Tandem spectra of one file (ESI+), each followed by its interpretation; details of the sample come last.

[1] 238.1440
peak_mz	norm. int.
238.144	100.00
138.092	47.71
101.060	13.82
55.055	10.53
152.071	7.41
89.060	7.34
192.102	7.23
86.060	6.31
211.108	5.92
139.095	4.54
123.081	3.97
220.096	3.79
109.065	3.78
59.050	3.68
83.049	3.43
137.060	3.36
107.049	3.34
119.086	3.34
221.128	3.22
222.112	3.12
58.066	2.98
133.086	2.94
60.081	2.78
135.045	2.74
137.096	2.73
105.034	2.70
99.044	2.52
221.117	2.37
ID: Composition C13H20NO3+; not identified further. Eluted at 107 s.
Annotated peaks: 55.055 C4H7+ | 58.066 C3H8N+ | 59.050 C3H7O+ | 60.081 C3H10N+ | 83.049 C5H7O+ | 86.060 C4H8NO+ | 99.044 C5H7O2+ | 101.060 C5H9O2+ | 105.034 C7H5O+ | 107.049 C7H7O+ | 109.065 C7H9O+ | 119.086 C9H11+ | 123.081 C8H11O+ | 135.045 C8H7O2+ | 137.060 C8H9O2+ | 137.096 C9H13O+ | 138.092 C8H12NO+ | 152.071 C8H10NO2+ (C5H10O lost) | 192.102 C11H14NO2+ (C2H6O lost) | 221.117 C13H17O3+ (NH3 lost) | 222.112 C12H16NO3+ (CH4 lost) | 238.144 C13H20NO3+ precursor

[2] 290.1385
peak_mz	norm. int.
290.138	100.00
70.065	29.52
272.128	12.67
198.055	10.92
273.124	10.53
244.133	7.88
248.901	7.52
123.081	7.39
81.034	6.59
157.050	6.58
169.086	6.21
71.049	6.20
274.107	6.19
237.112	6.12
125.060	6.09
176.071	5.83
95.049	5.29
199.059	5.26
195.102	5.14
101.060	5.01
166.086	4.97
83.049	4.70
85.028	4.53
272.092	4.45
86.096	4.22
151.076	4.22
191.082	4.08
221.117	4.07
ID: Tentative composition C16H20NO4+. Eluted at 108 s.
Candidates for C16H19NO4 [M+H]+, with the chance of each: Pseudolycorine, COc1cc2c(cc1O)C1C(O)C(O)C=C3CCN(C2)C31 0.10 | something else 0.90
Annotated peaks: 70.065 C4H8N+ | 71.049 C4H7O+ | 81.034 C5H5O+ | 83.049 C5H7O+ | 85.028 C4H5O2+ | 86.096 C5H12N+ | 95.049 C6H7O+ | 101.060 C5H9O2+ | 123.081 C8H11O+ | 125.060 C7H9O2+ | 151.076 C9H11O2+ | 157.050 C7H9O4+ | 166.086 C9H12NO2+ | 169.086 C9H13O3+ | 176.071 C10H10NO2+ | 195.102 C11H15O3+ (C5H5NO lost) | 221.117 C13H17O3+ (C3H3NO lost) | 237.112 C13H17O4+ (C3H3N lost) | 244.133 C15H18NO2+ (CH2O2 lost) | 272.128 C16H18NO3+ (H2O lost) | 274.107 C15H16NO4+ (CH4 lost) | 290.138 C16H20NO4+ precursor

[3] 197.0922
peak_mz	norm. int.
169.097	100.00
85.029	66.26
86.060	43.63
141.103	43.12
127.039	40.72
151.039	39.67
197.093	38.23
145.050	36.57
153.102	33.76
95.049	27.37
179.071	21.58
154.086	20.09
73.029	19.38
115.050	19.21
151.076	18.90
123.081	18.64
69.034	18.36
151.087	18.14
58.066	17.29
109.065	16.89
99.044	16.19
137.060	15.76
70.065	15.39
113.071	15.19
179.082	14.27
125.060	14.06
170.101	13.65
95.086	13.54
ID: Level 4: C9H13N2O3+. Eluted at 109 s.
Annotated peaks: 58.066 C3H8N+ | 69.034 C4H5O+ | 70.065 C4H8N+ | 73.029 C3H5O2+ | 85.029 C4H5O2+ | 86.060 C4H8NO+ | 95.049 C6H7O+ | 95.086 C7H11+ | 99.044 C5H7O2+ (C4H6N2O lost) | 109.065 C7H9O+ (C2H4N2O2 lost) | 113.071 C5H9N2O+ (C4H4O2 lost) | 115.050 C4H7N2O2+ (C5H6O lost) | 123.081 C8H11O+ (CH2N2O2 lost) | 125.060 C7H9O2+ (C2H4N2O lost) | 127.039 C6H7O3+ (C3H6N2 lost) | 137.060 C8H9O2+ (CH4N2O lost) | 141.103 C7H13N2O+ (C2O2 lost) | 151.039 C8H7O3+ (CH6N2 lost) | 151.087 C8H11N2O+ (CH2O2 lost) | 153.102 C8H13N2O+ (CO2 lost) | 154.086 C8H12NO2+ (HNCO lost) | 169.097 C8H13N2O2+ (CO lost) | 179.082 C9H11N2O2+ (H2O lost) | 197.093 C9H13N2O3+ precursor

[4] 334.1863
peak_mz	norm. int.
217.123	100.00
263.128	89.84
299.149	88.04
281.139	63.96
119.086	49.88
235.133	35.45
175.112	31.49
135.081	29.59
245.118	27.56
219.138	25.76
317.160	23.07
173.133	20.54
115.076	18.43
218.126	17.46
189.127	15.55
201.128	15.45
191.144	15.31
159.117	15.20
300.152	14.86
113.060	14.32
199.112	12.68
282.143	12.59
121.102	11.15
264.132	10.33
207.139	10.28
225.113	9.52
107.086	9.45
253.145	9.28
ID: Ion C15H28NO7+, likely [M+NH4]+ of C15H24O7; structure open. Eluted at 110 s.
Annotated peaks: 107.086 C8H11+ | 113.060 C6H9O2+ | 115.076 C6H11O2+ | 119.086 C9H11+ | 121.102 C9H13+ | 135.081 C9H11O+ | 159.117 C12H15+ | 173.133 C13H17+ | 175.112 C12H15O+ | 189.127 C13H17O+ | 191.144 C13H19O+ | 199.112 C14H15O+ | 201.128 C14H17O+ | 207.139 C13H19O2+ | 217.123 C14H17O2+ | 219.138 C14H19O2+ | 225.113 C12H17O4+ | 235.133 C14H19O3+ (CH9NO4 lost) | 245.118 C15H17O3+ (H11NO4 lost) | 253.145 C14H21O4+ (CH7NO3 lost) | 263.128 C15H19O4+ (H9NO3 lost) | 281.139 C15H21O5+ (2 H2O + NH3 lost) | 299.149 C15H23O6+ (H2O + NH3 lost) | 317.160 C15H25O7+ (NH3 lost)

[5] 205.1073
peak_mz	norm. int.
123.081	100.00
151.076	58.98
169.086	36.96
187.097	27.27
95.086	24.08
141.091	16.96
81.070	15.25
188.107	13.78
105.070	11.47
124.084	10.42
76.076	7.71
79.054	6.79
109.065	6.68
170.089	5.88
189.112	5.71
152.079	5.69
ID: Ion C9H17O5+, likely [M+H]+ of C9H16O5; structure open. Eluted at 110 s.
Annotated peaks: 79.054 C6H7+ | 81.070 C6H9+ | 95.086 C7H11+ | 105.070 C8H9+ | 109.065 C7H9O+ (C2H8O4 lost) | 123.081 C8H11O+ (CH6O4 lost) | 141.091 C8H13O2+ (CH2O2 + H2O lost) | 151.076 C9H11O2+ (3 H2O lost) | 169.086 C9H13O3+ (2 H2O lost) | 187.097 C9H15O4+ (H2O lost)

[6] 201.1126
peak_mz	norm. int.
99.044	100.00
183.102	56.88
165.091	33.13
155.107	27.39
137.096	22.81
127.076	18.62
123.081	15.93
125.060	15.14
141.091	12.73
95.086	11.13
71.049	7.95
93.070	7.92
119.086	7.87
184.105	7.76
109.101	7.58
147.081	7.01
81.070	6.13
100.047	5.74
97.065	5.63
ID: Composition C10H17O4+; not identified further. Eluted at 111 s.
Annotated peaks: 71.049 C4H7O+ | 81.070 C6H9+ | 93.070 C7H9+ | 95.086 C7H11+ | 97.065 C6H9O+ | 99.044 C5H7O2+ | 109.101 C8H13+ (C2H4O4 lost) | 119.086 C9H11+ (CH6O4 lost) | 123.081 C8H11O+ (C2H6O3 lost) | 125.060 C7H9O2+ (C3H8O2 lost) | 127.076 C7H11O2+ (C3H6O2 lost) | 137.096 C9H13O+ (CH2O2 + H2O lost) | 141.091 C8H13O2+ (C2H4O2 lost) | 147.081 C10H11O+ (3 H2O lost) | 155.107 C9H15O2+ (CH2O2 lost) | 165.091 C10H13O2+ (2 H2O lost) | 183.102 C10H15O3+ (H2O lost)

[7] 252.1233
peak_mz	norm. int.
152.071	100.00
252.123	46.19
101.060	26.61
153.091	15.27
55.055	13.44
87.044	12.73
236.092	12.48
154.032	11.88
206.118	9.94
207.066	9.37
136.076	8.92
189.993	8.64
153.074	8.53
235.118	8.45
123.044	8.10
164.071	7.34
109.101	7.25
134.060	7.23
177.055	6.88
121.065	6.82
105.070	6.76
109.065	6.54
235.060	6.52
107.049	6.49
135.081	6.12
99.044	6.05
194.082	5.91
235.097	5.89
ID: Composition C13H18NO4+; not identified further. Eluted at 112 s.
Annotated peaks: 55.055 C4H7+ | 87.044 C4H7O2+ | 99.044 C5H7O2+ | 101.060 C5H9O2+ | 105.070 C8H9+ | 107.049 C7H7O+ | 109.065 C7H9O+ | 109.101 C8H13+ | 121.065 C8H9O+ | 123.044 C7H7O2+ | 134.060 C8H8NO+ | 135.081 C9H11O+ | 136.076 C8H10NO+ | 152.071 C8H10NO2+ | 153.091 C9H13O2+ (C4H5NO2 lost) | 164.071 C9H10NO2+ (C4H8O2 lost) | 177.055 C10H9O3+ (C3H9NO lost) | 194.082 C10H12NO3+ (C3H6O lost) | 206.118 C12H16NO2+ (CH2O2 lost) | 207.066 C11H11O4+ (C2H7N lost) | 235.097 C13H15O4+ (NH3 lost) | 236.092 C12H14NO4+ (CH4 lost) | 252.123 C13H18NO4+ precursor

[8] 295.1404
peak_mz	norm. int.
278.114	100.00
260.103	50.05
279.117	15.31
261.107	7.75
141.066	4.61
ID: Ion C13H19N4O4+, likely [M+NH4]+ of C13H15N3O4; structure open. Eluted at 113 s.
Annotated peaks: 141.066 C6H9N2O2+ | 260.103 C13H14N3O3+ (H2O + NH3 lost) | 278.114 C13H16N3O4+ (NH3 lost)

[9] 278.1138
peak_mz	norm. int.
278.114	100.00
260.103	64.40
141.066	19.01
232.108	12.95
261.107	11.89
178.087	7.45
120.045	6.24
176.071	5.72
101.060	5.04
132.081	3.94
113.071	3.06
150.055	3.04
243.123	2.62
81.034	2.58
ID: Composition C13H16N3O4+; not identified further. Eluted at 114 s.
Annotated peaks: 81.034 C5H5O+ | 101.060 C5H9O2+ | 113.071 C5H9N2O+ | 120.045 C7H6NO+ | 132.081 C9H10N+ | 141.066 C6H9N2O2+ | 150.055 C8H8NO2+ | 176.071 C10H10NO2+ | 178.087 C10H12NO2+ | 232.108 C12H14N3O2+ (CH2O2 lost) | 260.103 C13H14N3O3+ (H2O lost) | 278.114 C13H16N3O4+ precursor

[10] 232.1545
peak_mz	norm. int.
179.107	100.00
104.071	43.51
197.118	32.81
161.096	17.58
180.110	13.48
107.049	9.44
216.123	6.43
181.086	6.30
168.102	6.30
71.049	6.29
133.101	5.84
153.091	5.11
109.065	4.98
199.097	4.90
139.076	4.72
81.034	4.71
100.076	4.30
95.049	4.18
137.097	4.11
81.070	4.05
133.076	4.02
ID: Composition C11H22NO4+; not identified further. Eluted at 114 s.
Annotated peaks: 71.049 C4H7O+ | 81.034 C5H5O+ | 81.070 C6H9+ | 95.049 C6H7O+ | 107.049 C7H7O+ | 109.065 C7H9O+ | 133.101 C10H13+ (CH9NO4 lost) | 137.097 C9H13O+ (C2H9NO3 lost) | 139.076 C8H11O2+ (C3H11NO2 lost) | 153.091 C9H13O2+ (C2H9NO2 lost) | 161.096 C11H13O+ (H9NO3 lost) | 168.102 C9H14NO2+ (C2H8O2 lost) | 179.107 C11H15O2+ (2 H2O + NH3 lost) | 197.118 C11H17O3+ (H2O + NH3 lost) | 216.123 C10H18NO4+ (CH4 lost)

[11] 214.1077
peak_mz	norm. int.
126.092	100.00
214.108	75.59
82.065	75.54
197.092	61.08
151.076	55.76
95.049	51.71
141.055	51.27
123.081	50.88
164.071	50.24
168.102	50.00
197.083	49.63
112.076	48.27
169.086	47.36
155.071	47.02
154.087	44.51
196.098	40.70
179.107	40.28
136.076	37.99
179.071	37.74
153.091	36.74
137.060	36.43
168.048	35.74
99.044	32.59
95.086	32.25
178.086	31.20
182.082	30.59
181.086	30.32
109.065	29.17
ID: Composition C10H16NO4+; not identified further. Eluted at 115 s.
Annotated peaks: 95.049 C6H7O+ | 95.086 C7H11+ | 99.044 C5H7O2+ | 109.065 C7H9O+ | 123.081 C8H11O+ (C2H5NO3 lost) | 137.060 C8H9O2+ (C2H7NO2 lost) | 141.055 C7H9O3+ (C3H7NO lost) | 151.076 C9H11O2+ (CH5NO2 lost) | 153.091 C9H13O2+ (CH3NO2 lost) | 154.087 C8H12NO2+ (C2H4O2 lost) | 155.071 C8H11O3+ (C2H5NO lost) | 164.071 C9H10NO2+ (CH6O2 lost) | 168.102 C9H14NO2+ (CH2O2 lost) | 169.086 C9H13O3+ (CH3NO lost) | 178.086 C10H12NO2+ (2 H2O lost) | 179.071 C10H11O3+ (H2O + NH3 lost) | 182.082 C9H12NO3+ (CH4O lost) | 196.098 C10H14NO3+ (H2O lost) | 214.108 C10H16NO4+ precursor

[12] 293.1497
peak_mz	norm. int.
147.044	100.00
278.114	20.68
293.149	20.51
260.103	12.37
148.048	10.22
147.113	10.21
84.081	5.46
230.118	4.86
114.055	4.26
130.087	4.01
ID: Composition C15H21N2O4+; not identified further. Eluted at 115 s.
Annotated peaks: 84.081 C5H10N+ | 114.055 C5H8NO2+ | 130.087 C6H12NO2+ | 147.044 C9H7O2+ | 147.113 C6H15N2O2+ | 230.118 C14H16NO2+ (CH5NO2 lost) | 293.149 C15H21N2O4+ precursor

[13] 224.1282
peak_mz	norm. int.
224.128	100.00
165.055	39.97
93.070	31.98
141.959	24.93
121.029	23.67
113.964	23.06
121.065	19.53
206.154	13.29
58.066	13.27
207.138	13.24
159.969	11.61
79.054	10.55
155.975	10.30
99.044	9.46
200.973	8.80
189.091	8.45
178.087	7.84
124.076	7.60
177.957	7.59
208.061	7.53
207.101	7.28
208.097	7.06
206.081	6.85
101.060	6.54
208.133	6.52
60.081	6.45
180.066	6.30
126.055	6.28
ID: Composition C12H18NO3+; not identified further. Eluted at 116 s.
Annotated peaks: 58.066 C3H8N+ | 60.081 C3H10N+ | 79.054 C6H7+ | 93.070 C7H9+ | 99.044 C5H7O2+ | 101.060 C5H9O2+ | 121.029 C7H5O2+ | 121.065 C8H9O+ | 124.076 C7H10NO+ | 126.055 C6H8NO2+ (C6H10O lost) | 165.055 C9H9O3+ (C3H9N lost) | 178.087 C10H12NO2+ (C2H6O lost) | 180.066 C9H10NO3+ (C3H8 lost) | 189.091 C12H13O2+ (H2O + NH3 lost) | 207.101 C12H15O3+ (NH3 lost) | 208.097 C11H14NO3+ (CH4 lost) | 224.128 C12H18NO3+ precursor

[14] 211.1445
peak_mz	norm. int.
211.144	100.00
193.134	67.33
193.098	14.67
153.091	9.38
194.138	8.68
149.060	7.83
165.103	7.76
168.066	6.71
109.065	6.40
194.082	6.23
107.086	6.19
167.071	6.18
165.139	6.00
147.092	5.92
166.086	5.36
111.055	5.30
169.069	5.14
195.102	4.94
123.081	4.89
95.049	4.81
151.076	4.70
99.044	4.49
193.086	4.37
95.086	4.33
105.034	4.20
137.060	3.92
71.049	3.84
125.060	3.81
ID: Composition C11H19N2O2+; not identified further. Eluted at 116 s.
Annotated peaks: 71.049 C4H7O+ | 95.049 C6H7O+ | 95.086 C7H11+ | 99.044 C5H7O2+ | 105.034 C7H5O+ | 107.086 C8H11+ | 109.065 C7H9O+ | 111.055 C5H7N2O+ | 123.081 C8H11O+ (C3H8N2O lost) | 125.060 C7H9O2+ (C4H10N2 lost) | 137.060 C8H9O2+ (C3H10N2 lost) | 147.092 C9H11N2+ (C2H8O2 lost) | 151.076 C9H11O2+ (C2H8N2 lost) | 153.091 C9H13O2+ (C2H6N2 lost) | 165.103 C9H13N2O+ (C2H6O lost) | 165.139 C10H17N2+ (CH2O2 lost) | 166.086 C9H12NO2+ (C2H7N lost) | 193.134 C11H17N2O+ (H2O lost) | 211.144 C11H19N2O2+ precursor

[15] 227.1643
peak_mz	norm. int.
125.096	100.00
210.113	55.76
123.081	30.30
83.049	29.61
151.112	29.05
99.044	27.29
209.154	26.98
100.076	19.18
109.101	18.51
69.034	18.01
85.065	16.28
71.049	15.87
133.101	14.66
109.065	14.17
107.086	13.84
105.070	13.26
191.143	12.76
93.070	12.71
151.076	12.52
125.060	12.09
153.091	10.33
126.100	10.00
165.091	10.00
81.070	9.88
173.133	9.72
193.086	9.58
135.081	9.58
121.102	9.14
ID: Ion C13H23O3+, likely [M+H]+ of C13H22O3; structure open. Eluted at 117 s.
Candidates for C13H22O3 [M+H]+, with the chance of each: CC1=CC(O)CC(C)(C)C1(O)C=CC(C)O 0.17 | something else 0.83
Annotated peaks: 69.034 C4H5O+ | 71.049 C4H7O+ | 81.070 C6H9+ | 83.049 C5H7O+ | 85.065 C5H9O+ | 93.070 C7H9+ | 99.044 C5H7O2+ | 105.070 C8H9+ | 107.086 C8H11+ | 109.065 C7H9O+ | 109.101 C8H13+ | 121.102 C9H13+ | 123.081 C8H11O+ | 125.060 C7H9O2+ | 125.096 C8H13O+ | 133.101 C10H13+ (C3H10O3 lost) | 151.112 C10H15O+ (C3H8O2 lost) | 153.091 C9H13O2+ (C4H10O lost) | 165.091 C10H13O2+ (C3H10O lost) | 173.133 C13H17+ (3 H2O lost) | 191.143 C13H19O+ (2 H2O lost) | 209.154 C13H21O2+ (H2O lost)

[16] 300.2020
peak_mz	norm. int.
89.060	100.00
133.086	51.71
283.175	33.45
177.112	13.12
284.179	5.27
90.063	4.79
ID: Hexaethylene glycol, OCCOCCOCCOCCOCCOCCO; C12H26O7, [M+NH4]+. No standard was run. Eluted at 118 s.
Candidates for C12H26O7 [M+NH4]+, with the chance of each: Hexaethylene glycol, OCCOCCOCCOCCOCCOCCO 0.94 | something else 0.06
Annotated peaks: 89.060 C4H9O2+ (*CCOCCO) | 133.086 C6H13O3+ (*CCOCCOCCO) | 283.175 C12H27O7+ (NH3 lost)

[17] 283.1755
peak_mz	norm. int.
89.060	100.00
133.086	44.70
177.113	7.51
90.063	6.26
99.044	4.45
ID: Formula C12H26O7, ion [M+H]+. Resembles Hexaethylene glycol (OCCOCCOCCOCCOCCOCCO) but not peak for peak; possibly an isomer. May be an in-source fragment of scan 16. Eluted at 118 s.
Annotated peaks: 89.060 C4H9O2+ | 133.086 C6H13O3+ | 177.113 C8H17O4+

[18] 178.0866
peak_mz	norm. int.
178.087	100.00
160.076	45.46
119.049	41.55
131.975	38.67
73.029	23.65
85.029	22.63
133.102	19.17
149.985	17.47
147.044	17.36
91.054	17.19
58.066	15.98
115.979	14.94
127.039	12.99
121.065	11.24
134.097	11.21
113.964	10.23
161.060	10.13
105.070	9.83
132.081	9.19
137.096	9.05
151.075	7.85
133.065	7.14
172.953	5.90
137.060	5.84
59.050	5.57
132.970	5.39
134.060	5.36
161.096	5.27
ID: Composition C10H12NO2+; not identified further. Eluted at 120 s.
Annotated peaks: 58.066 C3H8N+ | 59.050 C3H7O+ | 73.029 C3H5O2+ | 85.029 C4H5O2+ (C6H7N lost) | 91.054 C7H7+ (C3H5NO2 lost) | 105.070 C8H9+ (C2H3NO2 lost) | 119.049 C8H7O+ (C2H5NO lost) | 121.065 C8H9O+ (C2H3NO lost) | 132.081 C9H10N+ (CH2O2 lost) | 133.065 C9H9O+ (CH3NO lost) | 134.060 C8H8NO+ (C2H4O lost) | 134.097 C9H12N+ (CO2 lost) | 137.060 C8H9O2+ (C2H3N lost) | 147.044 C9H7O2+ (CH5N lost) | 151.075 C9H11O2+ (HCN lost) | 160.076 C10H10NO+ (H2O lost) | 161.060 C10H9O2+ (NH3 lost) | 178.087 C10H12NO2+ precursor

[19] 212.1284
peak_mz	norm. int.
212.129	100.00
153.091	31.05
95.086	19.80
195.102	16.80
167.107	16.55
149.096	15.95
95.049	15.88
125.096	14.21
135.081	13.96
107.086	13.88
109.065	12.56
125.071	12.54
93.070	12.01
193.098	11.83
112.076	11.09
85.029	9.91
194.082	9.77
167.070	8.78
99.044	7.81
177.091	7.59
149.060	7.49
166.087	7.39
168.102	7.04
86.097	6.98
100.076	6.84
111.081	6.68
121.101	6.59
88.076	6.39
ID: Composition C11H18NO3+; not identified further. Eluted at 120 s.
Annotated peaks: 85.029 C4H5O2+ | 93.070 C7H9+ | 95.049 C6H7O+ | 95.086 C7H11+ | 99.044 C5H7O2+ | 107.086 C8H11+ | 109.065 C7H9O+ | 111.081 C7H11O+ | 121.101 C9H13+ (C2H5NO3 lost) | 125.096 C8H13O+ (C3H5NO2 lost) | 135.081 C9H11O+ (C2H7NO2 lost) | 149.060 C9H9O2+ (C2H9NO lost) | 149.096 C10H13O+ (CH5NO2 lost) | 153.091 C9H13O2+ (C2H5NO lost) | 166.087 C9H12NO2+ (C2H6O lost) | 167.070 C9H11O3+ (C2H7N lost) | 167.107 C10H15O2+ (CH3NO lost) | 168.102 C9H14NO2+ (C2H4O lost) | 177.091 C11H13O2+ (H2O + NH3 lost) | 195.102 C11H15O3+ (NH3 lost) | 212.129 C11H18NO3+ precursor

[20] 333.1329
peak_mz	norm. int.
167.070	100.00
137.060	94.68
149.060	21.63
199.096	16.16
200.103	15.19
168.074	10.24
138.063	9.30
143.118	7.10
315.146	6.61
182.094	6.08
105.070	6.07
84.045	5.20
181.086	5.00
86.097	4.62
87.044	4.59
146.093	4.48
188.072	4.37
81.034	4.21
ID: Composition C18H21O6+; not identified further. Eluted at 121 s.
Annotated peaks: 81.034 C5H5O+ | 87.044 C4H7O2+ | 105.070 C8H9+ | 137.060 C8H9O2+ | 149.060 C9H9O2+ | 167.070 C9H11O3+ | 181.086 C10H13O3+

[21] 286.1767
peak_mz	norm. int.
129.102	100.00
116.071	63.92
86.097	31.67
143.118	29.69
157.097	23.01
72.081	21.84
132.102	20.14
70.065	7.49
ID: Ion C13H24N3O4+, likely [M+H]+ of C13H23N3O4; structure open. Class: Carboxylic acids and derivatives. Eluted at 123 s.
Candidates for C13H23N3O4 [M+H]+, with the chance of each: Gly-Ile-Pro, CCC(C)C(NC(=O)CN)C(=O)N1CCCC1C(=O)O 0.50 | Gly-Leu-Pro, CC(C)CC(NC(=O)CN)C(=O)N1CCCC1C(=O)O 0.07 | something else 0.43
Annotated peaks: 70.065 C4H8N+ | 72.081 C4H10N+ | 86.097 C5H12N+ | 116.071 C5H10NO2+ | 129.102 C6H13N2O+ | 132.102 C6H14NO2+ | 143.118 C7H15N2O+ | 157.097 C7H13N2O2+

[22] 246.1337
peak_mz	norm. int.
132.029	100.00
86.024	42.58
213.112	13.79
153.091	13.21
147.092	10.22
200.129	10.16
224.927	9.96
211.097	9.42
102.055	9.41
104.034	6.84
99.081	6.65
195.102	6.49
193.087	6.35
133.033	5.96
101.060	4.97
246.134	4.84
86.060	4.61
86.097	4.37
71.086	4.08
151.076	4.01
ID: Ion C11H20NO5+, likely [M+H]+ of C11H19NO5; structure open. Class: Carboxylic acids and derivatives. Eluted at 124 s.
Candidates for C11H19NO5 [M+H]+, with the chance of each: CCCCCC(=O)CC(NCC(=O)O)C(=O)O (in silico) 0.21 | something else 0.79
Annotated peaks: 71.086 C5H11+ | 86.024 C3H4NO2+ | 86.060 C4H8NO+ | 86.097 C5H12N+ | 99.081 C6H11O+ | 101.060 C5H9O2+ | 102.055 C4H8NO2+ | 104.034 C3H6NO3+ | 132.029 C4H6NO4+ | 151.076 C9H11O2+ (C2H9NO3 lost) | 153.091 C9H13O2+ (C2H7NO3 lost) | 193.087 C11H13O3+ (2 H2O + NH3 lost) | 200.129 C10H18NO3+ (CH2O2 lost) | 211.097 C11H15O4+ (H2O + NH3 lost) | 246.134 C11H20NO5+ precursor

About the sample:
Species: Homo sapiens
Instrument: Q Exactive
Study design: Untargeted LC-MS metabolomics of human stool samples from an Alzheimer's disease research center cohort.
Material: stool
Project: U19 Stanford ADRC Samples
